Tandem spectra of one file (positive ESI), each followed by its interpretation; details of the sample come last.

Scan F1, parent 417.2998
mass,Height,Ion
71.0498,24,C4H7O+
81.0705,20,C6H9+
85.0290,37,C4H5O2+
95.0861,19,C7H11+
109.1016,27,C8H13+
121.1015,20,C9H13+
257.2261,22,C19H29+ loss of C7H12O4
269.2262,34,C20H29+ loss of C6H12O4
399.2893,28,C26H39O3+ loss of H2O
417.3002,100,precursor
What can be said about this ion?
Ion formula C26H41O4+; adduct and structure open. Confidence 0.99. Retention time: 10.8 min.

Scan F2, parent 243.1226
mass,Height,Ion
69.0342,25,C4H5O+ loss of C8H14O4
71.0498,3,
71.0862,85,C5H11+ loss of C7H8O5
81.0341,51,C5H5O+ loss of C7H14O4
97.0289,23,C5H5O2+ loss of C7H14O3
99.0445,7,C5H7O2+ loss of C7H12O3
99.0809,90,C6H11O+ loss of C6H8O4
109.0288,20,C6H5O2+ loss of C6H14O3
127.0392,22,C6H7O3+ loss of C6H12O2
243.1227,100,precursor
Which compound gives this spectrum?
Ion formula C12H19O5+; adduct and structure open. Confidence 1.00. Retention time: 10.8 min.

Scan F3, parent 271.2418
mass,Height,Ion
95.0861,7,C7H11+ loss of C13H20
109.1015,10,C8H13+ loss of C12H18
121.1014,7,C9H13+ loss of C11H18
149.1326,9,C11H17+ loss of C9H14
161.1325,12,C12H17+ loss of C8H14
163.1481,9,C12H19+ loss of C8H12
175.1481,9,C13H19+ loss of C7H12
201.1638,9,C15H21+ loss of C5H10
215.1794,14,C16H23+ loss of C4H8
271.2419,100,precursor
Identity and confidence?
Ion formula C20H31+; adduct and structure open. Confidence 1.00. Retention time: 10.8 min.

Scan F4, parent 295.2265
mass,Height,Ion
69.0705,44,C5H9+
81.0705,50,C6H9+
83.0861,31,C6H11+
95.0861,29,C7H11+
121.1015,42,C9H13+ loss of C9H18O3
133.1014,28,C10H13+ loss of C8H18O3
135.1170,35,C10H15+ loss of C8H16O3
147.1169,36,C11H15+ loss of C7H16O3
277.2162,97,C18H29O2+ loss of H2O
295.2268,100,precursor
Best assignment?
Ion formula C18H31O3+; adduct and structure open. Confidence 1.00. Retention time: 10.9 min.

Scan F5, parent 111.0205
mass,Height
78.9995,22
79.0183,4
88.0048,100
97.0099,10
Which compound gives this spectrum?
No confident match or formula. Retention time: 10.9 min.

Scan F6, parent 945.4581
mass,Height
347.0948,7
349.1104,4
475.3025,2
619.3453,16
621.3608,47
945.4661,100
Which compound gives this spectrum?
Unassigned. Retention time: 10.9 min.

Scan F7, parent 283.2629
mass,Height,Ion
69.0704,11,C5H9+
81.0705,28,C6H9+
83.0861,12,C6H11+
95.0860,27,C7H11+ loss of C11H24O2
107.0860,11,C8H11+ loss of C10H24O2
109.1015,17,C8H13+ loss of C10H22O2
135.1168,12,C10H15+ loss of C8H20O2
159.1169,11,
265.1951,22,
283.2631,100,precursor
Identity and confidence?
Ion formula C18H35O2+; adduct and structure open. Confidence 1.00. Retention time: 11.0 min.

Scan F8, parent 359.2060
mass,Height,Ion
69.0341,4,
71.0862,100,C5H11+
81.0341,24,C5H5O+
97.0289,7,C5H5O2+
99.0445,2,
99.0809,91,C6H11O+
109.0287,9,C6H5O2+
127.0392,18,C6H7O3+
243.1227,17,C12H19O5+ loss of C6H12O2
What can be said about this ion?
Tentative composition C18H31O7+. This ion alone may not settle the call. Confidence 0.86. Retention time: 11.0 min.

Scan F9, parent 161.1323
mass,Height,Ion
55.0549,2,C4H7+ loss of C8H10
69.0705,3,C5H9+ loss of C7H8
81.0704,9,C6H9+ loss of C6H8
91.0546,3,C7H7+ loss of C5H10
93.0704,4,C7H9+ loss of C5H8
105.0703,35,C8H9+ loss of C4H8
107.0858,2,
119.0858,39,C9H11+ loss of C3H6
133.1013,17,C10H13+ loss of C2H4
161.1325,100,precursor
Annotation?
Ion formula C12H17+; adduct and structure open. Confidence 0.99. Retention time: 11.0 min.

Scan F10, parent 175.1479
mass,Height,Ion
81.0705,11,C6H9+ loss of C7H10
91.0546,3,C7H7+ loss of C6H12
93.0704,4,C7H9+ loss of C6H10
95.0860,8,C7H11+ loss of C6H8
105.0702,15,C8H9+ loss of C5H10
107.0859,4,C8H11+ loss of C5H8
119.0858,38,C9H11+ loss of C4H8
133.1013,24,C10H13+ loss of C3H6
147.1168,11,C11H15+ loss of C2H4
175.1481,100,precursor
Identity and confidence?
Ion formula C13H19+; adduct and structure open. Confidence 1.00. Retention time: 11.0 min.

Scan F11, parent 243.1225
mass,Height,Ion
69.0341,9,C4H5O+ loss of C8H14O4
71.0862,100,C5H11+ loss of C7H8O5
81.0341,12,C5H5O+ loss of C7H14O4
97.0289,42,C5H5O2+ loss of C7H14O3
99.0809,73,C6H11O+ loss of C6H8O4
109.0288,14,C6H5O2+ loss of C6H14O3
127.0392,18,C6H7O3+ loss of C6H12O2
173.1326,11,
187.1482,8,
243.1228,24,precursor
Annotation?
Ion formula C12H19O5+; adduct and structure open. Confidence 1.00. Retention time: 11.0 min.

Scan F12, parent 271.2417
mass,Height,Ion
95.0860,9,C7H11+ loss of C13H20
109.1015,9,C8H13+ loss of C12H18
147.1169,8,C11H15+ loss of C9H16
149.1326,8,C11H17+ loss of C9H14
161.1325,12,C12H17+ loss of C8H14
163.1481,9,C12H19+ loss of C8H12
175.1481,10,C13H19+ loss of C7H12
201.1637,10,C15H21+ loss of C5H10
215.1793,13,C16H23+ loss of C4H8
271.2418,100,precursor
Best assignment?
Ion formula C20H31+; adduct and structure open. Confidence 1.00. Retention time: 11.0 min.

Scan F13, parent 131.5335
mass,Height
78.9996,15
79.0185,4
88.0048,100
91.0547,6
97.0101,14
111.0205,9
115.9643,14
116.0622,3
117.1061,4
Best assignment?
Unassigned. Retention time: 11.0 min.

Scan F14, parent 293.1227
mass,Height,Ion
71.0498,33,C4H7O+
83.0497,20,C5H7O+
85.0290,100,C4H5O2+
111.0445,27,C6H7O2+ loss of C6H14O6
129.0549,39,C6H9O3+ loss of C6H12O5
147.0651,15,C6H11O4+ loss of C6H10O4
153.0547,25,C8H9O3+ loss of C4H12O5
171.0654,17,C8H11O4+ loss of C4H10O4
239.0917,19,C12H15O5+ loss of 3 H2O
275.1122,15,
What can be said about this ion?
Ion formula C12H21O8+; adduct and structure open. Confidence 1.00. Retention time: 11.0 min.

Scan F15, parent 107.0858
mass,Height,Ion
79.0548,63,C6H7+ loss of C2H4
84.9770,4,
91.0547,100,C7H7+ loss of CH4
91.8899,4,
105.0703,36,
107.0859,100,precursor
Identity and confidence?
Ion formula C8H11+; adduct and structure open. May be an in-source fragment. Confidence 1.00. Retention time: 11.0 min.

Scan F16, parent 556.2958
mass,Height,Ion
71.0862,40,C5H11+
85.0290,11,C4H5O2+
97.0288,15,C5H5O2+
99.0809,100,C6H11O+
127.0392,40,C6H7O3+
145.0495,8,C6H9O4+
243.1230,53,C12H19O5+
341.1959,28,
359.2063,29,C18H31O7+ loss of C6H15NO6
457.5160,5,
What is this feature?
Likely formula C24H42O13 ([M+NH4]+, ion C24H46NO13+). Confidence 0.96. Retention time: 11.1 min.
Structure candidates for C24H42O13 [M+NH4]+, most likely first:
0.08 CCC(C)CC(=O)OC1C(CO)OC(OC2(CO)OC(CO)C(O)C2O)C(OC(=O)CC(C)CC)C1O
0.04 CCCCCC(=O)OC1C(O)OC(COC2OC(CO)C(OC(=O)CCCCC)C(O)C2O)C(O)C1O
0.04 CCCCCC(=O)OCC1OC(OC2OC(COC(=O)CCCCC)C(O)C(O)C2O)C(O)C(O)C1O
0.03 CCCCCC(=O)OC1C(O)C(O)OC(COC2OC(CO)C(O)C(OC(=O)CCCCC)C2O)C1O
0.81 other

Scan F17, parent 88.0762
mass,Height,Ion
60.0451,100,C2H6NO+ loss of C2H4
70.0658,32,C4H8N+ loss of H2O
71.0135,2,
71.0498,4,C4H7O+ loss of NH3
88.0762,29,precursor
What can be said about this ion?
Likely formula C4H9NO ([M+H]+, ion C4H10NO+). Confidence 0.90. Retention time: 11.1 min.
Structure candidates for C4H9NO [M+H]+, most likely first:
0.43 N-ethylacetamide, CCNC(C)=O
0.06 3-methylazetidin-2-ol, CC1CNC1O
0.06 1-methylazetidin-2-ol, CN1CCC1O
0.04 2-methylazetidin-2-ol, CC1(O)CCN1
0.41 other

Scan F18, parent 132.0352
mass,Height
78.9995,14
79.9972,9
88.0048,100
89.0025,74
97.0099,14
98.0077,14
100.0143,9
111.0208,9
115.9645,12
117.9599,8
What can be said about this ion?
Unknown. Retention time: 11.1 min.

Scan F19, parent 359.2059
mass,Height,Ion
71.0862,100,C5H11+
81.0340,5,C5H5O+
97.0289,10,C5H5O2+
99.0809,95,C6H11O+
109.0287,5,C6H5O2+
127.0391,21,C6H7O3+
243.1226,15,C12H19O5+ loss of C6H12O2
What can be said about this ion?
Ion formula C18H31O7+; adduct and structure open. Confidence 0.99. Retention time: 11.2 min.

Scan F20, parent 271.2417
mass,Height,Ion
95.0860,7,C7H11+ loss of C13H20
109.1015,11,C8H13+ loss of C12H18
147.1168,8,C11H15+ loss of C9H16
149.1326,9,C11H17+ loss of C9H14
161.1326,11,C12H17+ loss of C8H14
163.1483,8,C12H19+ loss of C8H12
175.1482,9,C13H19+ loss of C7H12
201.1637,9,C15H21+ loss of C5H10
215.1795,14,C16H23+ loss of C4H8
271.2419,100,precursor
Which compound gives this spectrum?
Ion formula C20H31+; adduct and structure open. Confidence 1.00. Retention time: 11.2 min.

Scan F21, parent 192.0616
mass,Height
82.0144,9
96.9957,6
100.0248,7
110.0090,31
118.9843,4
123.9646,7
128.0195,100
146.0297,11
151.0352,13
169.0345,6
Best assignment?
No confident match or formula. Retention time: 11.2 min.

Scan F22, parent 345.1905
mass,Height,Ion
57.0706,73,C4H9+
69.0341,10,C4H5O+
71.0862,100,C5H11+
81.0340,26,C5H5O+
85.0654,32,C5H9O+
97.0288,16,C5H5O2+
99.0809,80,C6H11O+
109.0288,11,C6H5O2+
127.0392,30,C6H7O3+
243.1225,13,C12H19O5+ loss of C5H10O2
Best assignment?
Ion formula C17H29O7+; adduct and structure open. Confidence 0.96. Retention time: 11.2 min.

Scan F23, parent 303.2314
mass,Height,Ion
81.0705,100,C6H9+
93.0704,30,C7H9+
95.0860,35,C7H11+
121.1014,29,C9H13+ loss of C11H18O2
133.1013,36,C10H13+ loss of C10H18O2
135.1169,54,C10H15+ loss of C10H16O2
147.1170,29,C11H15+ loss of C9H16O2
249.1847,59,C16H25O2+ loss of C4H6
285.2210,29,
303.2316,89,precursor
Identity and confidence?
Ion formula C20H31O2+; adduct and structure open. Confidence 1.00. Retention time: 11.2 min.

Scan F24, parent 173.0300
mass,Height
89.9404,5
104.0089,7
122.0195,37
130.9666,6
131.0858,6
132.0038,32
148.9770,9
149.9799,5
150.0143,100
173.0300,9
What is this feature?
Not annotated. Retention time: 11.2 min.

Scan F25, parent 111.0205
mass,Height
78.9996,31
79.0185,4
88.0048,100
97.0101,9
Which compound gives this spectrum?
No annotation. Retention time: 11.2 min.

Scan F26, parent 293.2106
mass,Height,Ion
81.0705,31,C6H9+
91.0547,41,C7H7+
93.0703,34,C7H9+
95.0861,32,C7H11+ loss of C11H18O3
119.0857,51,C9H11+ loss of C9H18O3
121.1012,42,C9H13+ loss of C9H16O3
131.0858,46,C10H11+ loss of C8H18O3
133.1011,61,C10H13+ loss of C8H16O3
275.2007,100,C18H27O2+ loss of H2O
293.2107,43,precursor
What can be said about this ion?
Ion formula C18H29O3+; adduct and structure open. Confidence 0.99. Retention time: 11.3 min.

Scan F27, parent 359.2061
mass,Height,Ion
69.0340,12,C4H5O+
71.0862,100,C5H11+
81.0341,6,C5H5O+
97.0291,4,
99.0445,4,C5H7O2+
99.0809,100,C6H11O+
109.0287,8,C6H5O2+
127.0393,68,C6H7O3+
243.1224,11,
341.1959,5,C18H29O6+ loss of H2O
Best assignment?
Ion formula C18H31O7+; adduct and structure open. Confidence 0.99. Retention time: 11.3 min.

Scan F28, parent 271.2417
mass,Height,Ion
81.0705,8,C6H9+ loss of C14H22
95.0860,10,C7H11+ loss of C13H20
109.1016,10,C8H13+ loss of C12H18
149.1326,8,C11H17+ loss of C9H14
161.1325,12,C12H17+ loss of C8H14
163.1482,8,C12H19+ loss of C8H12
175.1482,10,C13H19+ loss of C7H12
201.1636,9,C15H21+ loss of C5H10
215.1795,13,C16H23+ loss of C4H8
271.2420,100,precursor
What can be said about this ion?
Ion formula C20H31+; adduct and structure open. Confidence 1.00. Retention time: 11.4 min.

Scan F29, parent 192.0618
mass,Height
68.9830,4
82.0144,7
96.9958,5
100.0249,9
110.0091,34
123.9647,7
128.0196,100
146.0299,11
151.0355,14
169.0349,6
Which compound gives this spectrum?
Unassigned. Retention time: 11.4 min.

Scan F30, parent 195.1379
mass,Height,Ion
79.0548,22,C6H7+ loss of C6H12O2
81.0705,25,C6H9+ loss of C6H10O2
93.0704,49,C7H9+ loss of C5H10O2
107.0859,18,C8H11+ loss of C4H8O2
121.0650,19,C8H9O+ loss of C4H10O
135.1170,100,C10H15+ loss of C2H4O2
149.1328,20,C11H17+ loss of CH2O2
154.0731,16,
177.1275,42,C12H17O+ loss of H2O
195.1381,22,precursor
Best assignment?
Ion formula C12H19O2+; adduct and structure open. Confidence 1.00. Retention time: 11.4 min.

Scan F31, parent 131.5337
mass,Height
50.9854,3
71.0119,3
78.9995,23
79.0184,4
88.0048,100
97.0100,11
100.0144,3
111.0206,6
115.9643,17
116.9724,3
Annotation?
Not annotated. Retention time: 11.4 min.

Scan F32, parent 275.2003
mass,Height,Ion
67.0549,7,C5H7+
91.0547,13,C7H7+ loss of C11H20O2
105.0702,20,C8H9+ loss of C10H18O2
119.0858,22,C9H11+ loss of C9H16O2
131.0857,13,C10H11+ loss of C8H16O2
133.1013,27,C10H13+ loss of C8H14O2
145.1012,10,C11H13+ loss of C7H14O2
147.1170,17,C11H15+ loss of C7H12O2
257.1897,12,
275.2007,100,precursor
Identity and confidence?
Ion formula C18H27O2+; adduct and structure open. Confidence 1.00. Retention time: 11.4 min.

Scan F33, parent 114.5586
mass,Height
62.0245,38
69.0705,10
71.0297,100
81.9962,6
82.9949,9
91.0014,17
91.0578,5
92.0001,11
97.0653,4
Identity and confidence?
Not annotated. Retention time: 11.5 min.

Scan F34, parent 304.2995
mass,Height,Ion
58.0658,6,C3H8N+
91.0547,23,C7H7+
212.2372,21,C14H30N+ loss of C7H8
304.2996,100,precursor
Which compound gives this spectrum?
Benzododecinium, CCCCCCCCCCCC[N+](C)(C)Cc1ccccc1 or a close isomer (C21H38N, [M]+). Confidence 0.97. Retention time: 11.5 min.
Structure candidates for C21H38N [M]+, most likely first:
0.97 Benzododecinium, CCCCCCCCCCCC[N+](C)(C)Cc1ccccc1
0.03 other

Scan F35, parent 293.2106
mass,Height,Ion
93.0704,10,C7H9+
95.0860,11,C7H11+ loss of C11H18O3
107.0859,10,C8H11+ loss of C10H18O3
119.0857,15,C9H11+ loss of C9H18O3
121.1014,19,C9H13+ loss of C9H16O3
131.0857,12,C10H11+ loss of C8H18O3
133.1013,14,C10H13+ loss of C8H16O3
179.1066,11,C11H15O2+ loss of C7H14O
275.2005,48,C18H27O2+ loss of H2O
293.2109,100,precursor
Best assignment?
Ion formula C18H29O3+; adduct and structure open. Confidence 0.99. Retention time: 11.5 min.

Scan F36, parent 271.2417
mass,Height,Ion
81.0704,9,C6H9+ loss of C14H22
95.0860,9,C7H11+ loss of C13H20
109.1015,9,C8H13+ loss of C12H18
149.1326,10,C11H17+ loss of C9H14
161.1324,11,C12H17+ loss of C8H14
163.1482,8,C12H19+ loss of C8H12
175.1478,10,C13H19+ loss of C7H12
201.1632,9,
215.1795,15,C16H23+ loss of C4H8
271.2418,100,precursor
Best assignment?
Ion formula C20H31+; adduct and structure open. Confidence 1.00. Retention time: 11.5 min.

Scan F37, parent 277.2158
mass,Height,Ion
67.0548,9,C5H7+
81.0704,10,C6H9+ loss of C12H20O2
93.0704,10,C7H9+ loss of C11H20O2
95.0861,12,C7H11+ loss of C11H18O2
99.0809,21,C6H11O+ loss of C12H18O
121.1014,45,C9H13+ loss of C9H16O2
135.1170,39,C10H15+ loss of C8H14O2
149.1326,8,C11H17+ loss of C7H12O2
259.2059,9,C18H27O+ loss of H2O
277.2162,100,precursor
Identity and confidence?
Ion formula C18H29O2+; adduct and structure open. Likely class: Fatty Acyls. Confidence 1.00. Retention time: 11.6 min.

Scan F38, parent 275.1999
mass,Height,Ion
91.0547,10,C7H7+ loss of C11H20O2
95.0860,9,C7H11+ loss of C11H16O2
105.0704,11,C8H9+ loss of C10H18O2
119.0859,19,C9H11+ loss of C9H16O2
131.0858,11,C10H11+ loss of C8H16O2
133.1012,25,C10H13+ loss of C8H14O2
147.1170,13,C11H15+ loss of C7H12O2
161.1326,6,C12H17+ loss of C6H10O2
257.1901,11,C18H25O+ loss of H2O
275.2007,100,precursor
Best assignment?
Ion formula C18H27O2+; adduct and structure open. Likely class: Fatty Acyls. Confidence 1.00. Retention time: 11.6 min.

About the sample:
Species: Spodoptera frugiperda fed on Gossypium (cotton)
MS platform: Q Exactive
Preparation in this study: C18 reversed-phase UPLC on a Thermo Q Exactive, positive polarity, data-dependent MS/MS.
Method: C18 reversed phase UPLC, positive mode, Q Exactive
Material: larval faeces
Project: Massive Cotton pos gutcontent faeces
